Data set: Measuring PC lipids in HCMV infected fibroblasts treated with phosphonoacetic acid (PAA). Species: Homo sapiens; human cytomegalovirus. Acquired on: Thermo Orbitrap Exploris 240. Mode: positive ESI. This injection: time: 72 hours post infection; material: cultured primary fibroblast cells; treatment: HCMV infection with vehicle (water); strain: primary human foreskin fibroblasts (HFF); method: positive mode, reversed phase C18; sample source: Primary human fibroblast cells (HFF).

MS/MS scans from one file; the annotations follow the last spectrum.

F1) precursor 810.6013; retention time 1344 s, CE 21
810.598 64 C46H85NO8P+ precursor
727.140 18
679.604 17
336.252 17 C20H34NO3+
196.173 15
184.074 100 C5H15NO4P+
148.097 17 C6H14NO3+
F2) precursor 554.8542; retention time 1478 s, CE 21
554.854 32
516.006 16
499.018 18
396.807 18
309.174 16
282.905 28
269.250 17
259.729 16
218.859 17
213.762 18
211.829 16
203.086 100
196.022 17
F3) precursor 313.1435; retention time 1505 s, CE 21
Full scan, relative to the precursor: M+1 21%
276.023 17
203.086 100 C16H11+ (C3H10O4 lost)
91.054 19 C7H7+
78.907 17
74.878 16
61.057 17
F4) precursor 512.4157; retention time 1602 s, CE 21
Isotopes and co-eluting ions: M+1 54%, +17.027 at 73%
512.415 100 C26H58NO8+ precursor
327.202 45 C14H31O8+ (C12H27N lost)
296.840 11
149.948 10
133.086 41 C6H13O3+
118.909 10
89.060 44 C4H9O2+
88.990 9
F5) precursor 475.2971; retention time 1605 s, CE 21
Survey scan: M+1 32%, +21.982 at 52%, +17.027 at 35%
475.296 68 C28H44O4P+ precursor
438.773 5
419.235 45 C24H36O4P+ (C4H8 lost)
363.172 100 C20H28O4P+ (C8H16 lost)
307.109 22 C16H20O4P+ (C12H24 lost)
273.268 5
241.774 6
225.258 7 C16H33+
159.967 6
120.909 7
84.923 6
52.024 6
50.903 6
F6) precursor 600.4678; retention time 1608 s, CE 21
600.468 100 C30H66NO10+ precursor
525.948 10
463.121 10
415.253 21 C18H39O10+ (C12H27N lost)
342.247 10
291.123 12
285.944 11
238.287 12
184.111 10 C13H14N+
177.113 13 C8H17O4+
133.086 40 C6H13O3+
127.866 12
106.113 11
89.060 15 C4H9O2+
F7) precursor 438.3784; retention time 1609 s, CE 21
438.378 62 C23H52NO6+ precursor
421.353 50 C23H49O6+ (NH3 lost)
303.239 9
281.692 9
251.978 8
239.149 100 C10H23O6+ (C13H29N lost)
177.112 11
133.086 40
126.105 8
89.060 50
72.070 10
60.081 9
F8) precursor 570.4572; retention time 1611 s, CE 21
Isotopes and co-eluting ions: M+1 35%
570.457 100 C29H64NO9+ precursor
567.800 4
553.431 4 C29H61O9+ (NH3 lost)
371.227 34 C16H35O9+ (C13H29N lost)
221.138 4 C10H21O5+
212.099 3
179.080 4
177.112 12 C8H17O4+
133.086 35 C6H13O3+
89.060 31 C4H9O2+
62.920 3
F9) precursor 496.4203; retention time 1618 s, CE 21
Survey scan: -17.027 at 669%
496.421 100 C26H58NO7+ precursor
479.396 15
442.655 8
283.175 72 C12H27O7+
203.085 39
177.112 14
173.995 8
151.130 7
133.086 39
89.060 37
83.109 7
F10) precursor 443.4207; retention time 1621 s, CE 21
443.420 20 C26H55N2O3+ precursor
384.348 39 C23H46NO3+ (C3H9N lost)
363.004 17
338.342 47 C22H44NO+ (C4H11NO2 lost)
322.815 16
131.890 14
90.127 13
79.079 13
60.081 100 C3H10N+
F11) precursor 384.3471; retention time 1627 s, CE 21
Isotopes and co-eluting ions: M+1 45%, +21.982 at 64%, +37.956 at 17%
338.367 4
338.342 100 C22H44NO+ (CH2O2 lost)
321.316 14 C22H41O+ (CH5NO2 lost)
136.017 6
112.994 5
F12) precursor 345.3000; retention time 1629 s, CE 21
283.263 100 C18H35O2+ (C2H6O2 lost)
198.807 11
103.102 9
99.867 9
93.938 11
71.977 10
F13) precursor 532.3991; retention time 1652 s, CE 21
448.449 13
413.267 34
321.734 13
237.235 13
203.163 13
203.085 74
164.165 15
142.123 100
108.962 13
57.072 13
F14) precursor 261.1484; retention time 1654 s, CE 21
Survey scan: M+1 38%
261.147 54 C16H21O3+ precursor
149.024 100 C8H5O3+ (C8H16 lost)
147.899 26
80.932 31
71.086 31 C5H11+ (C11H10O3 lost)
F15) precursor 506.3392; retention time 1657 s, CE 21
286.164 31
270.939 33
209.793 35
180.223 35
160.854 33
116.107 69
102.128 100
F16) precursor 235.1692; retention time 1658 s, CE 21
235.169 100 C15H23O2+ precursor
179.107 2 C11H15O2+ (C4H8 lost)
137.069 1
127.954 1
F17) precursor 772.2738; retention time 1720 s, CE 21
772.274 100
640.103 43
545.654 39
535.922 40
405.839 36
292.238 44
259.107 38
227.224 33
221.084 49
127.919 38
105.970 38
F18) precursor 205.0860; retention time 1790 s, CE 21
165.988 28
149.023 100 C8H5O3+ (C4H8 lost)
117.928 32
80.934 37
57.070 39 C4H9+ (C8H4O3 lost)

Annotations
F1 (810.6013): [M+H]+ of PC 38:4, C46H84NO8P (rule-based lipid annotation).
F2 (554.8542): No annotation.
F3 (313.1435): Composition C19H21O4+; not identified further. (p = 0.91)
F4 (512.4157): Ion C26H58NO8+, likely [M+NH4]+ of C26H54O8; structure open. Likely class: Organooxygen compounds.
Candidates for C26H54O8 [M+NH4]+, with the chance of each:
  Dodecylheptaglycol, CCCCCCCCCCCCOCCOCCOCCOCCOCCOCCOCCO, p=0.30
  CCCCCCCCCCC(C)OCCOCCOCCOCCOCCOCCOCCO (in silico), p=0.05
  not listed, p=0.65
F5 (475.2971): Ion C28H44O4P+, likely [M+H]+ of C28H43O4P; structure open. Likely class: Organic phosphoric acids and derivatives.
Candidates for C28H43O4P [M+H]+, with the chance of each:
  bis(2,4-ditert-butylphenyl) hydrogen phosphate, CC(C)(C)c1ccc(OP(=O)(O)Oc2ccc(C(C)(C)C)cc2C(C)(C)C)c(C(C)(C)C)c1, p=0.54
  not listed, p=0.46
F6 (600.4678): Composition C30H66NO10+; not identified further. Likely class: Organooxygen compounds. (p = 1.00)
F7 (438.3784): Ion C23H52NO6+, likely [M+NH4]+ of C23H48O6; structure open. Likely class: Organooxygen compounds.
Candidates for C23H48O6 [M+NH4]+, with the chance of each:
  2-[2-[2-[2-(2-tridecoxyethoxy)ethoxy]ethoxy]ethoxy]ethanol, CCCCCCCCCCCCCOCCOCCOCCOCCOCCO, p=0.20
  CCCCCCCCCCCC(C)OCCOCCOCCOCCOCCO (in silico), p=0.08
  CC(C)CC(C)CCCC(C)CCOCCOCCOCCOCCOCCO, p=0.03
  not listed, p=0.69
F8 (570.4572): Ion C29H64NO9+, likely [M+NH4]+ of C29H60O9; structure open. (p = 0.92).
Candidates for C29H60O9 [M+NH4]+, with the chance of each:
  CCCCCCCCCCCC(C)OCCOCCOCCOCCOCCOCCOCCOCCO, p=0.23
  CCCCCCCCCCCCCOCCOCCOCCOCCOCCOCCOCCOCCO, p=0.06
  CCCCCCC(CCCCCC)OCCOCCOCCOCCOCCOCCOCCOCCO (in silico), p=0.03
  not listed, p=0.68
F9 (496.4203): Ion C26H58NO7+, likely [M+NH4]+ of C26H54O7; structure open. Likely class: Organooxygen compounds. (p = 0.94).
Candidates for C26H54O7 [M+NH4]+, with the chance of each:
  3,6,9,12,15,18-Hexaoxadotriacontan-1-ol, CCCCCCCCCCCCCCOCCOCCOCCOCCOCCOCCO, p=0.30
  CCCCCCCCCCCCC(C)OCCOCCOCCOCCOCCOCCO (in silico), p=0.07
  not listed, p=0.63
F10 (443.4207): Composition C26H55N2O3+; not identified further. (p = 0.96)
F11 (384.3471): Composition C23H46NO3+; not identified further.
F12 (345.3000): Composition C20H41O4+; not identified further. Likely class: Fatty Acyls.
Candidates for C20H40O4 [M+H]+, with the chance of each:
  2-(2-hydroxyethoxy)ethyl hexadecanoate, CCCCCCCCCCCCCCCC(=O)OCCOCCO, p=0.20
  14-(1-hydroxyethoxy)-3,3,14-trimethylpentadecanoic acid, CC(O)OC(C)(C)CCCCCCCCCCC(C)(C)CC(=O)O, p=0.05
  not listed, p=0.75
F13 (532.3991): Unknown.
F14 (261.1484): Composition C16H21O3+; not identified further. Likely class: Benzene and substituted derivatives. (p = 0.93).
Candidates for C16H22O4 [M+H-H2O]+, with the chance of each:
  MEHP, CCCCC(CC)COC(=O)c1ccccc1C(=O)O, p=0.11
  not listed, p=0.89
F15 (506.3392): Composition C29H49NO4P+; not identified further. This ion alone may not settle the call. (p = 0.96)
F16 (235.1692): Composition C15H23O2+; not identified further.
F17 (772.2738): Unassigned.
F18 (205.0860): Composition C12H13O3+; not identified further.
Candidates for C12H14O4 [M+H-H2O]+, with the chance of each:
  Diethyl phthalate, CCOC(=O)c1ccccc1C(=O)OCC, p=0.30
  Monobutyl phthalate, CCCCOC(=O)c1ccccc1C(=O)O, p=0.07
  not listed, p=0.63
